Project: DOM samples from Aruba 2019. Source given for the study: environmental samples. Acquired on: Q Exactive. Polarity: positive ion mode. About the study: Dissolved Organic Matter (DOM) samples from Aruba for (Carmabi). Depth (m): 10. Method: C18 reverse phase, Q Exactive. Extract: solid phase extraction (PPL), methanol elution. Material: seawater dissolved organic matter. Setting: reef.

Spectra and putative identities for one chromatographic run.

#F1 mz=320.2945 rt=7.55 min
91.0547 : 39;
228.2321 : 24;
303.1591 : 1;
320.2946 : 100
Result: Ion C21H38NO+, likely [M]+ of C21H38NO; structure open. Class: Benzene and substituted derivatives.
Ranked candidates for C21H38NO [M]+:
- benzyl-(12-hydroxydodecyl)-dimethylazanium, C[N+](C)(CCCCCCCCCCCCO)Cc1ccccc1 (0.48)
- benzyl-(2-hydroxydodecyl)-dimethylazanium, CCCCCCCCCCC(O)C[N+](C)(C)Cc1ccccc1 (0.12)
- benzyl-(11-hydroxydodecyl)-dimethylazanium, CC(O)CCCCCCCCCC[N+](C)(C)Cc1ccccc1 (0.10)
- none of these (0.30)
Peak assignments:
- m/z 91.0547 C7H7+
- m/z 228.2321 C14H30NO+ (loss of C7H8)
- m/z 320.2946 precursor

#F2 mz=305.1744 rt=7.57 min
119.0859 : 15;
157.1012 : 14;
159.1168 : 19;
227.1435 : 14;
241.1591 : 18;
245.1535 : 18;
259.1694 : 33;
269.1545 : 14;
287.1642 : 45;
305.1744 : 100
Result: The ion is C18H25O4+.
Peak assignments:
- m/z 119.0859 C9H11+
- m/z 157.1012 C12H13+
- m/z 159.1168 C12H15+
- m/z 227.1435 C16H19O+ (loss of C2H6O3)
- m/z 241.1591 C17H21O+ (loss of CH2O2 + H2O)
- m/z 245.1535 C16H21O2+ (loss of C2H4O2)
- m/z 259.1694 C17H23O2+ (loss of CH2O2)
- m/z 269.1545 C18H21O2+ (loss of 2 H2O)
- m/z 287.1642 C18H23O3+ (loss of H2O)
- m/z 305.1744 precursor

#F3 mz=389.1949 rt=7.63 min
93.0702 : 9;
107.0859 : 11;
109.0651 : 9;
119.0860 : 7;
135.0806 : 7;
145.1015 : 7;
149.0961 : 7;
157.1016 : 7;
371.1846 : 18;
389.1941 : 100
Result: The ion is C22H29O6+.
Peak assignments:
- m/z 93.0702 C7H9+
- m/z 107.0859 C8H11+
- m/z 109.0651 C7H9O+
- m/z 119.0860 C9H11+
- m/z 135.0806 C9H11O+
- m/z 145.1015 C11H13+
- m/z 149.0961 C10H13O+
- m/z 157.1016 C12H13+
- m/z 371.1846 C22H27O5+ (loss of H2O)
- m/z 389.1941 precursor

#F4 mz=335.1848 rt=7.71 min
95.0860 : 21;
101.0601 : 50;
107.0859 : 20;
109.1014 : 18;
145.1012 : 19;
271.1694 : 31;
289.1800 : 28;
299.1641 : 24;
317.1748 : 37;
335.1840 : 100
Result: The ion is C19H27O5+.
Peak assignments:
- m/z 95.0860 C7H11+
- m/z 101.0601 C5H9O2+
- m/z 107.0859 C8H11+
- m/z 109.1014 C8H13+
- m/z 145.1012 C11H13+
- m/z 271.1694 C18H23O2+ (loss of CH2O2 + H2O)
- m/z 289.1800 C18H25O3+ (loss of CH2O2)
- m/z 299.1641 C19H23O3+ (loss of 2 H2O)
- m/z 317.1748 C19H25O4+ (loss of H2O)
- m/z 335.1840 precursor

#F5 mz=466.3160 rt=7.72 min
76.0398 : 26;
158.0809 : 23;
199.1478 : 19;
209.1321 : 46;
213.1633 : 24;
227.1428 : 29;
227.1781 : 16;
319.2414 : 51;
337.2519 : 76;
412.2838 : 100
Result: glycocholic acid, C26H43NO6, [M+H]+, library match (level 2). SMILES CC(CCC(=O)NCC(=O)O)C1CCC2C3C(O)CC4CC(O)CCC4(C)C3CC(O)C12C A positional isomer or stereoisomer could give the same spectrum.
Peak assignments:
- m/z 76.0398 C2H6NO2+
- m/z 158.0809 C7H12NO3+ (piece *C(C)CCC(=O)NCC(=O)O)
- m/z 199.1478 C15H19+
- m/z 209.1321 C16H17+
- m/z 213.1633 C16H21+
- m/z 227.1428 C16H19O+
- m/z 412.2838 C26H38NO3+ (loss of 3 H2O)
